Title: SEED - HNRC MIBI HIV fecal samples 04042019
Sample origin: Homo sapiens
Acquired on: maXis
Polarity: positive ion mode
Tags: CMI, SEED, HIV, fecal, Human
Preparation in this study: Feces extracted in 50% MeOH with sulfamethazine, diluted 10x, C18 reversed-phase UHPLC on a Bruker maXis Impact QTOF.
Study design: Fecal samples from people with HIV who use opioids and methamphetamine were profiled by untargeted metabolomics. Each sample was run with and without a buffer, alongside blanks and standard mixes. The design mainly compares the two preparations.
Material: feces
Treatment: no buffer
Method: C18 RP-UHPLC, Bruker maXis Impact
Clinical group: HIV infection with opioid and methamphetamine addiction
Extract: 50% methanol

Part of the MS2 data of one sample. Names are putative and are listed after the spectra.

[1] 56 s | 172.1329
67.0532: 129 "C5H7+ loss of C4H11NO2"
77.0389: 31 "C6H5+ loss of C3H13NO2"
79.0539: 37 "C6H7+ loss of C3H11NO2"
81.0684: 72
91.0534: 427 "C7H7+ loss of C2H11NO2"
92.0566: 44
93.0692: 272 "C7H9+ loss of C2H9NO2"
94.0720: 31
95.0484: 29
95.0850: 999 "C7H11+ loss of C2H7NO2"
96.0885: 61
109.1002: 306 "C8H13+ loss of CH5NO2"
110.0967: 74 "C7H12N+ loss of C2H6O2"
112.1117: 26 "C7H14N+ (piece *C1(CN)CCCCC1)"
117.0690: 39
119.0849: 346 "C9H11+ loss of 2 H2O + NH3"
120.0878: 32
126.1271: 49 "C8H16N+ loss of CH2O2"
136.1116: 157 "C9H14N+ loss of 2 H2O"
137.0958: 962 "C9H13O+ loss of H2O + NH3"
138.0997: 58
154.1222: 990 "C9H16NO+ loss of H2O"
155.1066: 35 "C9H15O2+ loss of NH3"
155.1253: 106
172.1330: 96 "precursor"
[2] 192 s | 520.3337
72.0828: 116
86.0957: 123
89.0591: 972 "C4H9O2+"
90.0643: 86
129.1020: 376
133.0856: 999 "C6H13O3+"
134.0886: 169
136.0750: 213
143.1162: 148
169.0978: 95
177.1134: 302 "C11H15NO+•"
187.1048: 86
201.1203: 85
221.1364: 81
226.1203: 107
279.1450: 76
290.1192: 90
[3] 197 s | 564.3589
86.0955: 27
87.0432: 66 "C4H7O2+"
89.0591: 643 "C4H9O2+"
110.0716: 20
117.0909: 24 "C6H13O2+"
120.0796: 24
129.1004: 49
131.0685: 51
133.0854: 999 "C6H13O3+"
134.0880: 77
136.0737: 20
175.0952: 56 "C8H15O4+"
177.1111: 321 "C8H17O4+"
178.1138: 36
221.1371: 91 "C10H21O5+"
265.1637: 23 "C12H25O6+"
404.1012: 63
405.0952: 37
547.3338: 132
548.3250: 26

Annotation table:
1 (172.1329): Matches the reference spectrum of gabapentin. Formula C9H17NO2, ion [M+H]+, structure NCC1(CC(=O)O)CCCCC1.
2 (520.3337): The ion is C22H50NO12+.
3 (564.3589): [M+NH4]+ of C24H50O13. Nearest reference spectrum dodecaethylene glycol, OCCOCCOCCOCCOCCOCCOCCOCCOCCOCCOCCOCCO; the fit is partial, so an isomer is as likely. Belongs to Organooxygen compounds.
